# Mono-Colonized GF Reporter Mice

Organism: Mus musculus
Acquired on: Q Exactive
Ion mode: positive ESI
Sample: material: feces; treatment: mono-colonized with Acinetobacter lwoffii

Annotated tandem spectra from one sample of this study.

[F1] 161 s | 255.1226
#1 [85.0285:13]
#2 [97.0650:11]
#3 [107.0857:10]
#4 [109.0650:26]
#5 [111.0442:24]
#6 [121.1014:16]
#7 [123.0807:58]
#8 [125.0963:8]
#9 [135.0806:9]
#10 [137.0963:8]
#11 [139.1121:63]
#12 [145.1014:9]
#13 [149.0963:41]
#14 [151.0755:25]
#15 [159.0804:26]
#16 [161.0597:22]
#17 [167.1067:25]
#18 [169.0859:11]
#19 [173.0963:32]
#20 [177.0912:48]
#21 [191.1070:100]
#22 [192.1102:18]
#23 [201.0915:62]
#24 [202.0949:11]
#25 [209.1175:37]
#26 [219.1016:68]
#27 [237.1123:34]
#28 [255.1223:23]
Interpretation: Ion formula C13H19O5+; adduct and structure open.
Peak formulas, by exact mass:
- m/z 85.0285 C4H5O2+
- m/z 97.0650 C6H9O+
- m/z 107.0857 C8H11+
- m/z 109.0650 C7H9O+
- m/z 111.0442 C6H7O2+
- m/z 121.1014 C9H13+
- m/z 125.0963 C8H13O+
- m/z 135.0806 C9H11O+
- m/z 137.0963 C9H13O+
- m/z 139.1121 C9H15O+
- m/z 145.1014 C11H13+
- m/z 149.0963 C10H13O+
- m/z 151.0755 C9H11O2+
- m/z 159.0804 C11H11O+ (C2H8O4 lost)
- m/z 161.0597 C10H9O2+ (C3H10O3 lost)
- m/z 167.1067 C10H15O2+ (C3H4O3 lost)
- m/z 169.0859 C9H13O3+ (C4H6O2 lost)
- m/z 173.0963 C12H13O+ (CH6O4 lost)
- m/z 177.0912 C11H13O2+ (C2H6O3 lost)
- m/z 191.1070 C12H15O2+ (CH2O2 + H2O lost)
- m/z 201.0915 C13H13O2+ (3 H2O lost)
- m/z 209.1175 C12H17O3+ (CH2O2 lost)
- m/z 219.1016 C13H15O3+ (2 H2O lost)
- m/z 237.1123 C13H17O4+ (H2O lost)
- m/z 255.1223 C13H19O5+ (precursor)

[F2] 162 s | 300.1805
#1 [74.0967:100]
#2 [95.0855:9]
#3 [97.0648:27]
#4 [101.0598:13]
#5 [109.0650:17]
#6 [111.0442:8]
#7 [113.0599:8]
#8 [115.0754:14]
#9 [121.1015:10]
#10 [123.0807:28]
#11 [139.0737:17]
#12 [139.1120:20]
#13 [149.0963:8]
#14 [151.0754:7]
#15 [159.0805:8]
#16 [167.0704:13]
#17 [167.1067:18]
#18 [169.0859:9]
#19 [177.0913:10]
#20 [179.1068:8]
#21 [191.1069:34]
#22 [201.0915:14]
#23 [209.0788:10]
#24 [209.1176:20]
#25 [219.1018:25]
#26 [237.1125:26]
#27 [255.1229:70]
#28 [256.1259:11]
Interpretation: Ion formula C15H26NO5+; adduct and structure open.
Peak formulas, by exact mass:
- m/z 95.0855 C7H11+
- m/z 97.0648 C6H9O+
- m/z 101.0598 C5H9O2+
- m/z 109.0650 C7H9O+
- m/z 111.0442 C6H7O2+
- m/z 113.0599 C6H9O2+
- m/z 115.0754 C6H11O2+
- m/z 121.1015 C9H13+
- m/z 139.1120 C9H15O+
- m/z 149.0963 C10H13O+
- m/z 151.0754 C9H11O2+
- m/z 159.0805 C11H11O+
- m/z 167.0704 C9H11O3+
- m/z 167.1067 C10H15O2+
- m/z 169.0859 C9H13O3+
- m/z 179.1068 C11H15O2+
- m/z 191.1069 C12H15O2+
- m/z 201.0915 C13H13O2+ (C2H13NO3 lost)
- m/z 209.1176 C12H17O3+ (C3H9NO2 lost)
- m/z 219.1018 C13H15O3+ (C2H11NO2 lost)
- m/z 237.1125 C13H17O4+ (C2H9NO lost)
- m/z 255.1229 C13H19O5+ (C2H7N lost)

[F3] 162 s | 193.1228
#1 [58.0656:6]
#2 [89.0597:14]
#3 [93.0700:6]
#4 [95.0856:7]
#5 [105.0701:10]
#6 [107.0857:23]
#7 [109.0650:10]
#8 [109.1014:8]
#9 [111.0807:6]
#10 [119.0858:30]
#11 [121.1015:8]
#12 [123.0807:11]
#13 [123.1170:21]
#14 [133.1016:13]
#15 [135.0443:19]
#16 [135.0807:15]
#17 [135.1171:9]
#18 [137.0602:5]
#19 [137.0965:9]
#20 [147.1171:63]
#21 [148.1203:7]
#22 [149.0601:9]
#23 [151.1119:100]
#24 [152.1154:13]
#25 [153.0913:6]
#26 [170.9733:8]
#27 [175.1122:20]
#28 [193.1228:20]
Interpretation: Ion formula C12H17O2+; adduct and structure open.
Peak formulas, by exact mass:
- m/z 93.0700 C7H9+
- m/z 95.0856 C7H11+ (C5H6O2 lost)
- m/z 105.0701 C8H9+ (C4H8O2 lost)
- m/z 107.0857 C8H11+ (C4H6O2 lost)
- m/z 109.0650 C7H9O+ (C5H8O lost)
- m/z 109.1014 C8H13+ (C4H4O2 lost)
- m/z 111.0807 C7H11O+ (C5H6O lost)
- m/z 119.0858 C9H11+ (C3H6O2 lost)
- m/z 121.1015 C9H13+ (C3H4O2 lost)
- m/z 123.1170 C9H15+ (C3H2O2 lost)
- m/z 133.1016 C10H13+ (C2H4O2 lost)
- m/z 135.0443 C8H7O2+ (C4H10 lost)
- m/z 135.0807 C9H11O+ (C3H6O lost)
- m/z 135.1171 C10H15+ (C2H2O2 lost)
- m/z 137.0602 C8H9O2+ (C4H8 lost)
- m/z 137.0965 C9H13O+ (C3H4O lost)
- m/z 147.1171 C11H15+ (CH2O2 lost)
- m/z 149.0601 C9H9O2+ (C3H8 lost)
- m/z 151.1119 C10H15O+ (C2H2O lost)
- m/z 153.0913 C9H13O2+ (C3H4 lost)
- m/z 175.1122 C12H15O+ (H2O lost)
- m/z 193.1228 C12H17O2+ (precursor)

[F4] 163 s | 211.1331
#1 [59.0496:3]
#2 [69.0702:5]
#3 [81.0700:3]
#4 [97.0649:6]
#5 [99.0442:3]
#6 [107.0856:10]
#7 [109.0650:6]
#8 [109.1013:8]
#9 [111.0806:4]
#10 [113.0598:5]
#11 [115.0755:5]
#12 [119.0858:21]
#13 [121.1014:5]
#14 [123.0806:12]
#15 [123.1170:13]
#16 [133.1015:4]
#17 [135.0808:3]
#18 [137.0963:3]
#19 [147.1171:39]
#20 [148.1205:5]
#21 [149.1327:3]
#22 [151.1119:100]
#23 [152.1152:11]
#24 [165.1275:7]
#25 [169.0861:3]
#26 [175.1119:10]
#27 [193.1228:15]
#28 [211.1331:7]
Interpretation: Ion formula C12H19O3+; adduct and structure open.
Peak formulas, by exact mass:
- m/z 69.0702 C5H9+
- m/z 97.0649 C6H9O+
- m/z 107.0856 C8H11+
- m/z 109.0650 C7H9O+
- m/z 109.1013 C8H13+
- m/z 113.0598 C6H9O2+ (C6H10O lost)
- m/z 115.0755 C6H11O2+ (C6H8O lost)
- m/z 119.0858 C9H11+ (C3H8O3 lost)
- m/z 121.1014 C9H13+ (C3H6O3 lost)
- m/z 123.1170 C9H15+ (C3H4O3 lost)
- m/z 133.1015 C10H13+ (C2H6O3 lost)
- m/z 147.1171 C11H15+ (CH2O2 + H2O lost)
- m/z 151.1119 C10H15O+ (C2H4O2 lost)
- m/z 165.1275 C11H17O+ (CH2O2 lost)
- m/z 175.1119 C12H15O+ (2 H2O lost)
- m/z 193.1228 C12H17O2+ (H2O lost)
- m/z 211.1331 C12H19O3+ (precursor)

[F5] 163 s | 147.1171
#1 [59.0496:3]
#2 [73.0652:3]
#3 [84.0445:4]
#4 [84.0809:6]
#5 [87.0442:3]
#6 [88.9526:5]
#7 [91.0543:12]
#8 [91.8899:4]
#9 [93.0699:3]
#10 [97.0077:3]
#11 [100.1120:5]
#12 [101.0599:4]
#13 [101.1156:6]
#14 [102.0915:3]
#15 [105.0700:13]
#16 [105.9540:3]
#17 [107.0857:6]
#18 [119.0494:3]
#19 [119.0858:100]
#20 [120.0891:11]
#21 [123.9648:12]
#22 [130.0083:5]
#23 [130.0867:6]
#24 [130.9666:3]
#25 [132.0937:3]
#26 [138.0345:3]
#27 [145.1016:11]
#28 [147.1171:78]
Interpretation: Ion formula C11H15+; adduct and structure open.
Peak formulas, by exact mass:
- m/z 91.0543 C7H7+ (C4H8 lost)
- m/z 105.0700 C8H9+ (C3H6 lost)
- m/z 107.0857 C8H11+ (C3H4 lost)
- m/z 119.0858 C9H11+ (C2H4 lost)
- m/z 147.1171 C11H15+ (precursor)

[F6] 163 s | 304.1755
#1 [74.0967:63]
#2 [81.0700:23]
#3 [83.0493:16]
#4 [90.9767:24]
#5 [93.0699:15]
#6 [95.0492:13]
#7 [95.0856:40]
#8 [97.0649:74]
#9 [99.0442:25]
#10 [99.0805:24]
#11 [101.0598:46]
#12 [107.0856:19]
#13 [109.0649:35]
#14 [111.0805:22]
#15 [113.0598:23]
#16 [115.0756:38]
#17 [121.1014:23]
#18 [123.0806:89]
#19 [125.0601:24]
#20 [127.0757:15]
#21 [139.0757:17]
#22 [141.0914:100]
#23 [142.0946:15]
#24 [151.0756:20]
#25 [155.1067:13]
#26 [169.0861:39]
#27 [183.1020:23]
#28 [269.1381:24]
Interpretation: Ion formula C14H26NO6+; adduct and structure open.
Peak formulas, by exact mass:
- m/z 81.0700 C6H9+
- m/z 83.0493 C5H7O+
- m/z 93.0699 C7H9+
- m/z 95.0492 C6H7O+
- m/z 95.0856 C7H11+
- m/z 97.0649 C6H9O+
- m/z 99.0442 C5H7O2+
- m/z 99.0805 C6H11O+
- m/z 101.0598 C5H9O2+
- m/z 107.0856 C8H11+
- m/z 109.0649 C7H9O+
- m/z 111.0805 C7H11O+
- m/z 113.0598 C6H9O2+
- m/z 115.0756 C6H11O2+
- m/z 121.1014 C9H13+
- m/z 125.0601 C7H9O2+
- m/z 127.0757 C7H11O2+
- m/z 139.0757 C8H11O2+
- m/z 141.0914 C8H13O2+
- m/z 151.0756 C9H11O2+
- m/z 155.1067 C9H15O2+
- m/z 169.0861 C9H13O3+
- m/z 183.1020 C10H15O3+
- m/z 269.1381 C14H21O5+ (H2O + NH3 lost)

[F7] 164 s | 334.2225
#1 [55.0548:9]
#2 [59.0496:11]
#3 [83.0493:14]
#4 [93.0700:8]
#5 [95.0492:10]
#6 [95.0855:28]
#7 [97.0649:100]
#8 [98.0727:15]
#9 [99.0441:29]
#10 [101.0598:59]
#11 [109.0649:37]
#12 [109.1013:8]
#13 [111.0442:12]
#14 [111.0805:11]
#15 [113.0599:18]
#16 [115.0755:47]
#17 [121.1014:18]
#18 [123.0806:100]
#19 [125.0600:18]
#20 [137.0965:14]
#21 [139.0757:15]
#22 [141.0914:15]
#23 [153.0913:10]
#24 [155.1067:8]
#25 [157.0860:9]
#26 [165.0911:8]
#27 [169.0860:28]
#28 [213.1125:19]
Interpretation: Ion C16H32NO6+, likely [M+NH4]+ of C16H28O6; structure open.
Peak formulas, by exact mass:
- m/z 55.0548 C4H7+
- m/z 59.0496 C3H7O+
- m/z 83.0493 C5H7O+
- m/z 93.0700 C7H9+
- m/z 95.0492 C6H7O+
- m/z 95.0855 C7H11+
- m/z 97.0649 C6H9O+
- m/z 99.0441 C5H7O2+
- m/z 101.0598 C5H9O2+
- m/z 109.0649 C7H9O+
- m/z 109.1013 C8H13+
- m/z 111.0442 C6H7O2+
- m/z 111.0805 C7H11O+
- m/z 113.0599 C6H9O2+
- m/z 115.0755 C6H11O2+
- m/z 121.1014 C9H13+
- m/z 125.0600 C7H9O2+
- m/z 137.0965 C9H13O+
- m/z 139.0757 C8H11O2+
- m/z 141.0914 C8H13O2+
- m/z 153.0913 C9H13O2+
- m/z 155.1067 C9H15O2+
- m/z 157.0860 C8H13O3+
- m/z 165.0911 C10H13O2+
- m/z 169.0860 C9H13O3+

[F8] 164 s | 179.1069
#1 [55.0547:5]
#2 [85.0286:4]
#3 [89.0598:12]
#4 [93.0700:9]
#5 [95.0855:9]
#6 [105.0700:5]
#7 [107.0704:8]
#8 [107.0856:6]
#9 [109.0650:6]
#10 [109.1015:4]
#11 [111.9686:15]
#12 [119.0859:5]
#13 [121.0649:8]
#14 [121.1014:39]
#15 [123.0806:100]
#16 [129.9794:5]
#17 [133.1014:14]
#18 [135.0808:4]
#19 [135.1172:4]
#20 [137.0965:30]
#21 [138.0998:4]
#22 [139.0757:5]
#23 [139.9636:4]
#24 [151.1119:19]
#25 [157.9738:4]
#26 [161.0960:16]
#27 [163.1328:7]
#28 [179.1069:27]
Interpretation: Ion formula C11H15O2+; adduct and structure open.
Peak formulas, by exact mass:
- m/z 55.0547 C4H7+
- m/z 93.0700 C7H9+ (C4H6O2 lost)
- m/z 95.0855 C7H11+ (C4H4O2 lost)
- m/z 105.0700 C8H9+ (C3H6O2 lost)
- m/z 107.0856 C8H11+ (C3H4O2 lost)
- m/z 109.0650 C7H9O+ (C4H6O lost)
- m/z 119.0859 C9H11+ (C2H4O2 lost)
- m/z 121.0649 C8H9O+ (C3H6O lost)
- m/z 121.1014 C9H13+ (C2H2O2 lost)
- m/z 133.1014 C10H13+ (CH2O2 lost)
- m/z 135.0808 C9H11O+ (C2H4O lost)
- m/z 135.1172 C10H15+ (CO2 lost)
- m/z 137.0965 C9H13O+ (C2H2O lost)
- m/z 139.0757 C8H11O2+ (C3H4 lost)
- m/z 151.1119 C10H15O+ (CO lost)
- m/z 161.0960 C11H13O+ (H2O lost)
- m/z 179.1069 C11H15O2+ (precursor)

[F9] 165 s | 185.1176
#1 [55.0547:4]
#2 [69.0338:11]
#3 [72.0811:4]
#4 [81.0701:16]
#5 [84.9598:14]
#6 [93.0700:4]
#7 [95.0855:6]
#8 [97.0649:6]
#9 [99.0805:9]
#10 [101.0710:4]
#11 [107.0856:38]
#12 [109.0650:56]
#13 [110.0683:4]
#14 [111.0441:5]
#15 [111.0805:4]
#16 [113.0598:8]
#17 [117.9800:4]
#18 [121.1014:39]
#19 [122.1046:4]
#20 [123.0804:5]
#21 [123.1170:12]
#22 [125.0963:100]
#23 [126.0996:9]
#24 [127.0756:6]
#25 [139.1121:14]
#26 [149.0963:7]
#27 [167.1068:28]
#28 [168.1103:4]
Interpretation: Ion C10H17O3+, likely [M+H]+ of C10H16O3; structure open.
Peak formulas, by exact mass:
- m/z 69.0338 C4H5O+
- m/z 81.0701 C6H9+
- m/z 95.0855 C7H11+ (C3H6O3 lost)
- m/z 97.0649 C6H9O+ (C4H8O2 lost)
- m/z 99.0805 C6H11O+ (C4H6O2 lost)
- m/z 107.0856 C8H11+ (C2H6O3 lost)
- m/z 109.0650 C7H9O+ (C3H8O2 lost)
- m/z 111.0441 C6H7O2+ (C4H10O lost)
- m/z 111.0805 C7H11O+ (C3H6O2 lost)
- m/z 113.0598 C6H9O2+ (C4H8O lost)
- m/z 121.1014 C9H13+ (CH2O2 + H2O lost)
- m/z 123.1170 C9H15+ (CH2O3 lost)
- m/z 125.0963 C8H13O+ (C2H4O2 lost)
- m/z 127.0756 C7H11O2+ (C3H6O lost)
- m/z 139.1121 C9H15O+ (CH2O2 lost)
- m/z 149.0963 C10H13O+ (2 H2O lost)
- m/z 167.1068 C10H15O2+ (H2O lost)

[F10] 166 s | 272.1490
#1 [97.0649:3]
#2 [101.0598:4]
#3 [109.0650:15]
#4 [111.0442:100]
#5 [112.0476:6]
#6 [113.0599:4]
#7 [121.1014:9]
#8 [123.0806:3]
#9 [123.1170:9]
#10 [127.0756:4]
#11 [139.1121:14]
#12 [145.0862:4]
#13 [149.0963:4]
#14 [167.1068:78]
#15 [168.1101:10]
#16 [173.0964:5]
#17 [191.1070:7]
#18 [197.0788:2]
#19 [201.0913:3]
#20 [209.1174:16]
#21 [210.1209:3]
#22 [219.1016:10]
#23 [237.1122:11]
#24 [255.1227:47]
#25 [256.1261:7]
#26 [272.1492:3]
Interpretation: Ion C13H22NO5+, likely [M+NH4]+ of C13H18O5; structure open.
Peak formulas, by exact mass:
- m/z 101.0598 C5H9O2+
- m/z 109.0650 C7H9O+
- m/z 111.0442 C6H7O2+
- m/z 121.1014 C9H13+
- m/z 123.1170 C9H15+
- m/z 127.0756 C7H11O2+
- m/z 139.1121 C9H15O+
- m/z 149.0963 C10H13O+
- m/z 167.1068 C10H15O2+
- m/z 173.0964 C12H13O+ (CH9NO4 lost)
- m/z 191.1070 C12H15O2+ (CH7NO3 lost)
- m/z 209.1174 C12H17O3+ (CH5NO2 lost)
- m/z 219.1016 C13H15O3+ (2 H2O + NH3 lost)
- m/z 237.1122 C13H17O4+ (H2O + NH3 lost)
- m/z 255.1227 C13H19O5+ (NH3 lost)
- m/z 272.1492 C13H22NO5+ (precursor)

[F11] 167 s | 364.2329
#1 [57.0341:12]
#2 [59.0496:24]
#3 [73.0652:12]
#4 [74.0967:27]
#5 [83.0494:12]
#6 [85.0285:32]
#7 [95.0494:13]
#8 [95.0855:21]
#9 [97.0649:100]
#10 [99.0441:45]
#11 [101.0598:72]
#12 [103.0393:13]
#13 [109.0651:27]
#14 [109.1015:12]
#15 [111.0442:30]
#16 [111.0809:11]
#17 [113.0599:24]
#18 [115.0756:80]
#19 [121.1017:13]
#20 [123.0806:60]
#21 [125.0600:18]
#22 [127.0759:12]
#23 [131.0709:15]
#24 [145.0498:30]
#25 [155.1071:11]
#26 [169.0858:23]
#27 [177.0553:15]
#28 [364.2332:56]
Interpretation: Ion formula C17H34NO7+; adduct and structure open.
Peak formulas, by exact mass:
- m/z 57.0341 C3H5O+
- m/z 59.0496 C3H7O+
- m/z 73.0652 C4H9O+
- m/z 83.0494 C5H7O+
- m/z 85.0285 C4H5O2+
- m/z 95.0494 C6H7O+
- m/z 95.0855 C7H11+
- m/z 97.0649 C6H9O+
- m/z 99.0441 C5H7O2+
- m/z 101.0598 C5H9O2+
- m/z 103.0393 C4H7O3+
- m/z 109.0651 C7H9O+
- m/z 109.1015 C8H13+
- m/z 111.0442 C6H7O2+
- m/z 111.0809 C7H11O+
- m/z 113.0599 C6H9O2+
- m/z 115.0756 C6H11O2+
- m/z 121.1017 C9H13+
- m/z 125.0600 C7H9O2+
- m/z 127.0759 C7H11O2+
- m/z 131.0709 C6H11O3+
- m/z 145.0498 C6H9O4+
- m/z 155.1071 C9H15O2+
- m/z 169.0858 C9H13O3+
- m/z 177.0553 C10H9O3+
- m/z 364.2332 C17H34NO7+ (precursor)

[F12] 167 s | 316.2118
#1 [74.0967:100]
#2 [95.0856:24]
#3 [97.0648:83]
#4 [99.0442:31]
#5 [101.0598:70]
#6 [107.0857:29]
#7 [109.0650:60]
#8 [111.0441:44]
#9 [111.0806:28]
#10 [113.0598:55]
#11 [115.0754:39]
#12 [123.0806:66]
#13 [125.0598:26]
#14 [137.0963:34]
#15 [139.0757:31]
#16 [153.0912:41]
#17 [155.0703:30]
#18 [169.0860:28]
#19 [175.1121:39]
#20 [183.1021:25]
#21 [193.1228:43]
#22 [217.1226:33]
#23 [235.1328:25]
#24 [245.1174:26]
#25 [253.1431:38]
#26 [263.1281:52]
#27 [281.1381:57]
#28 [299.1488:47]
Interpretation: Ion formula C16H30NO5+; adduct and structure open. This ion alone may not settle the call.
Peak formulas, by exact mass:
- m/z 74.0967 C4H12N+
- m/z 95.0856 C7H11+
- m/z 97.0648 C6H9O+
- m/z 99.0442 C5H7O2+
- m/z 101.0598 C5H9O2+
- m/z 107.0857 C8H11+
- m/z 109.0650 C7H9O+
- m/z 111.0441 C6H7O2+
- m/z 111.0806 C7H11O+
- m/z 113.0598 C6H9O2+
- m/z 115.0754 C6H11O2+
- m/z 125.0598 C7H9O2+
- m/z 137.0963 C9H13O+
- m/z 139.0757 C8H11O2+
- m/z 153.0912 C9H13O2+
- m/z 155.0703 C8H11O3+
- m/z 169.0860 C9H13O3+
- m/z 183.1021 C10H15O3+
- m/z 217.1226 C14H17O2+ (C2H13NO3 lost)
- m/z 235.1328 C14H19O3+ (C2H11NO2 lost)
- m/z 253.1431 C14H21O4+ (C2H9NO lost)
